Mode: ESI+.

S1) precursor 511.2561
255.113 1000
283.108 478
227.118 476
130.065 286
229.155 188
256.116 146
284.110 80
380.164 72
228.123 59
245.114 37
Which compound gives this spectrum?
Ion C27H35N4O6+, likely [M+H]+ of C27H34N4O6; structure open. Confidence 0.95. Retention time: 3.0 min.

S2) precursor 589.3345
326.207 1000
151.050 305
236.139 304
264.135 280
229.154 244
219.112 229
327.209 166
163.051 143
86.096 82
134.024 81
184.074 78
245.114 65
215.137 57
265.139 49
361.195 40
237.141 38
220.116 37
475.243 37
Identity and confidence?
Ion C29H45N6O7+, likely [M+H]+ of C29H44N6O7; structure open. Confidence 0.93. Retention time: 3.0 min.

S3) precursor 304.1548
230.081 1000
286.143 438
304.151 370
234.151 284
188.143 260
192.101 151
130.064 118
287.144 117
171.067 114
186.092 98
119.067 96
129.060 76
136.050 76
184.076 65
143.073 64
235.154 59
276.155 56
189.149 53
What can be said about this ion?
Ion C17H22NO4+, likely [M+H]+ of C17H21NO4; structure open. Confidence 0.82. Retention time: 3.1 min.

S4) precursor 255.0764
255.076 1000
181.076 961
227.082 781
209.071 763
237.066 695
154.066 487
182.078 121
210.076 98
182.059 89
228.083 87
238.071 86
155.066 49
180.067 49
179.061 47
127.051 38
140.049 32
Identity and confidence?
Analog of 3-(9H-pyrido(3,4-b)indol-1-yl)propanoic acid (O=C(O)CCc1nccc2c1[nH]c1ccccc12); mass difference +13.9793, +O -H2. (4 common, 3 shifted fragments) Likely C14H10N2O3, observed as [M+H]+. The link is tentative. Retention time: 3.1 min.

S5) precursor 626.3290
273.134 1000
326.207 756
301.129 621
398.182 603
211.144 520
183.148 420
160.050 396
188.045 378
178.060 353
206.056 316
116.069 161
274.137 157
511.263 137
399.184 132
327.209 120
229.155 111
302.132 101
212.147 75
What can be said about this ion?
Ion C31H44N7O7+, likely [M+H]+ of C31H43N7O7; structure open. Likely class: Carboxylic acids and derivatives. Confidence 0.96. Retention time: 3.2 min.

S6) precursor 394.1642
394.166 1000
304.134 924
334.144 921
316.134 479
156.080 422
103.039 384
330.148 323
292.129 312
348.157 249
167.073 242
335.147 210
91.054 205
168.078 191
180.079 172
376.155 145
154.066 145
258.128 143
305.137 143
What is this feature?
Best ion formula, uncertain: C23H24NO5+. Confidence 0.68. Retention time: 3.2 min.

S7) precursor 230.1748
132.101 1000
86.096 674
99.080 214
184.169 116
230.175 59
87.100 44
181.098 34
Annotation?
Ion C12H24NO3+, likely [M+H]+ of C12H23NO3; structure open. Confidence 1.00. Retention time: 3.2 min.

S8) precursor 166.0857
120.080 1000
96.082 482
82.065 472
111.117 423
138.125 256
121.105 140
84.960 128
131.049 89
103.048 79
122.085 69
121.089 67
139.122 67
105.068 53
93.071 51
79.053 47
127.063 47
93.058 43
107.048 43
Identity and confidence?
Ion C9H12NO2+, likely [M+H]+ of C9H11NO2; structure open. Confidence 0.98. Retention time: 3.3 min.
Structure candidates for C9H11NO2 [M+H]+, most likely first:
  Phenylalanine, NC(Cc1ccccc1)C(=O)O 37%
  other 63%

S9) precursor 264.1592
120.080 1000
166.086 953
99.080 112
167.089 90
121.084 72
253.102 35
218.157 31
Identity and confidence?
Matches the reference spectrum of Phe-C6:0. Formula C15H21NO3, ion [M+H]+, structure CCCCCC(=O)NC(Cc1ccccc1)C(=O)O. Retention time: 3.3 min.

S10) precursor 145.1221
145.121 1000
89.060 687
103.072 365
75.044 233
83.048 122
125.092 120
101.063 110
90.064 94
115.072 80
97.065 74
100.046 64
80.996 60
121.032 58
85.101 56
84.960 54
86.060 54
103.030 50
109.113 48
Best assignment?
Ion C8H17O2+, likely [M+H]+ of C8H16O2; structure open. Confidence 0.94. Retention time: 3.5 min.
Structure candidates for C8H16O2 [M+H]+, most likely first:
  octanoate, CCCCCCCC(=O)O 38%
  Methyl heptanoate, CCCCCCC(=O)OC 23%
  Hexyl acetate, CCCCCCOC(C)=O 11%
  other 28%

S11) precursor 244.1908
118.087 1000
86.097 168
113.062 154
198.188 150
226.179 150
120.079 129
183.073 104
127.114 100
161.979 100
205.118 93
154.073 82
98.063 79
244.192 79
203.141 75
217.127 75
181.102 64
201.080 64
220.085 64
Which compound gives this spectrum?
Ion C13H26NO3+, likely [M+H]+ of C13H25NO3; structure open. Confidence 0.91. Retention time: 3.5 min.
Structure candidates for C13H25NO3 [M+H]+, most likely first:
  Val-C8:0, CCCCCCCC(=O)NC(C(=O)O)C(C)C 16%
  2-[(3-ethyl-4-methylpentanoyl)amino]-3-methylbutanoic acid, CCC(CC(=O)NC(C(=O)O)C(C)C)C(C)C 8%
  3-methyl-2-(3,4,4-trimethylpentanoylamino)butanoic acid, CC(C)C(NC(=O)CC(C)C(C)(C)C)C(=O)O 6%
  CC(C)CCCCC(=O)NC(C(=O)O)C(C)C (in silico) 3%
  other 67%

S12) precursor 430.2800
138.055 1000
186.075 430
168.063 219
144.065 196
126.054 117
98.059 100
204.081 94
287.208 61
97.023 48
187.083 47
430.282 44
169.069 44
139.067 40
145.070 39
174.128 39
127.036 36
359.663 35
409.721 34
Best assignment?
Ion formula C22H40NO7+; adduct and structure open. Likely class: Organooxygen compounds. Confidence 0.99. Retention time: 3.6 min.
Structure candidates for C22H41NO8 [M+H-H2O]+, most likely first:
  CCCCCCCCCCCC(O)CC(=O)OC1C(O)C(CO)OC(O)C1NC(C)=O 9%
  other 91%

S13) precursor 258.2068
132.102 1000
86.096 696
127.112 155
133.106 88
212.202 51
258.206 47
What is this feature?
Ion C14H28NO3+, likely [M+H]+ of C14H27NO3; structure open. Confidence 1.00. Retention time: 3.7 min.
Structure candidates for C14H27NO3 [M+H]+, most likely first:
  Leu-C8:0, CCCCCCCC(=O)NC(CC(C)C)C(=O)O 14%
  3-methyl-2-(octanoylamino)pentanoic acid, CCCCCCCC(=O)NC(C(=O)O)C(C)CC (in silico) 6%
  other 80%

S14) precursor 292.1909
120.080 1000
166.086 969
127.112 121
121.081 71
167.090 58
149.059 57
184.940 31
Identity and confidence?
Putatively Phe-C8:0 (C17H25NO3, [M+H]+): CCCCCCCC(=O)NC(Cc1ccccc1)C(=O)O. Retention time: 3.8 min.

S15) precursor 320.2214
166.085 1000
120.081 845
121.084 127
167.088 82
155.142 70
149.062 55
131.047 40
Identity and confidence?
Level 2: Phe-C10:0 | C19H29NO3 | [M+H]+ | CCCCCCCCCC(=O)NC(Cc1ccccc1)C(=O)O. Retention time: 4.5 min.

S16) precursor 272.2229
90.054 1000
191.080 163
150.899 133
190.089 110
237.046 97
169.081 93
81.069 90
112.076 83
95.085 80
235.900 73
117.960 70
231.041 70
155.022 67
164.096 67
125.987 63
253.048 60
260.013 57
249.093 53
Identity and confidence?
Ion C15H30NO3+, likely [M+H]+ of C15H29NO3; structure open. Likely class: Carboxylic acids and derivatives. Confidence 0.94. Retention time: 4.5 min.
Structure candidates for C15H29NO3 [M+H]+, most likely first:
  2-(dodecanoylamino)propanoic acid, CCCCCCCCCCCC(=O)NC(C)C(=O)O 12%
  N-Dodecanoyl-N-methylglycine, CCCCCCCCCCCC(=O)N(C)CC(=O)O 7%
  other 81%

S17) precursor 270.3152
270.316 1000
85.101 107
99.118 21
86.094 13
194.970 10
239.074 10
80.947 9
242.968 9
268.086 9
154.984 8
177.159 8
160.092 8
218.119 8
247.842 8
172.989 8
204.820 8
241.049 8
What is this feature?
Ion formula C18H40N+; adduct and structure open. Confidence 0.99. Retention time: 5.2 min.

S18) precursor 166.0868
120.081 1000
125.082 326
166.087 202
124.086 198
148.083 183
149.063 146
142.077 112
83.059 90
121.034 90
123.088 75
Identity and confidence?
Ion C9H12NO2+, likely [M+H]+ of C9H11NO2; structure open. Confidence 0.99. Retention time: 8.2 min.
Structure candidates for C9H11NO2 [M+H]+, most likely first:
  Phenylalanine, NC(Cc1ccccc1)C(=O)O 37%
  other 63%

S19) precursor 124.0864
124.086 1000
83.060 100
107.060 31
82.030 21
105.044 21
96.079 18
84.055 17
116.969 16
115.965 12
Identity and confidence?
Ion formula C6H10N3+; adduct and structure open. Confidence 1.00. Retention time: 8.2 min.

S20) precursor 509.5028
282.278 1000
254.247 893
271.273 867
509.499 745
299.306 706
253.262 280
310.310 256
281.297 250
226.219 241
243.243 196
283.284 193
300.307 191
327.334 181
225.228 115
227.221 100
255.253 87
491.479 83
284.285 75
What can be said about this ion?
Ion C32H65N2O2+, likely [M+H]+ of C32H64N2O2; structure open. Confidence 0.93. Retention time: 9.3 min.
Structure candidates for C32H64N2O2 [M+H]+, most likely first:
  N-[2-(tetradecanoylamino)ethyl]hexadecanamide, CCCCCCCCCCCCCCCC(=O)NCCNC(=O)CCCCCCCCCCCCC 50%
  other 50%

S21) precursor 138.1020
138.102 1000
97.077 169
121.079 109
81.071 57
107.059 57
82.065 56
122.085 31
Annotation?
Ion formula C7H12N3+; adduct and structure open. Confidence 0.99. Retention time: 10.0 min.

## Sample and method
Study organism: Homo sapiens
MS platform: maXis
Study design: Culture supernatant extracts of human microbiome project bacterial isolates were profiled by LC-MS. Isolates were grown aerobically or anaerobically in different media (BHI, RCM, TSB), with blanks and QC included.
Material: culture supernatant
Medium: tryptic soy broth
Strain: Escherichia sp. 3 2 53FAA
Method: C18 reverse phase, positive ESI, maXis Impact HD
Extract: SPE, 100% methanol elution
Setting: aerobic
Dataset: HMP cultures full set
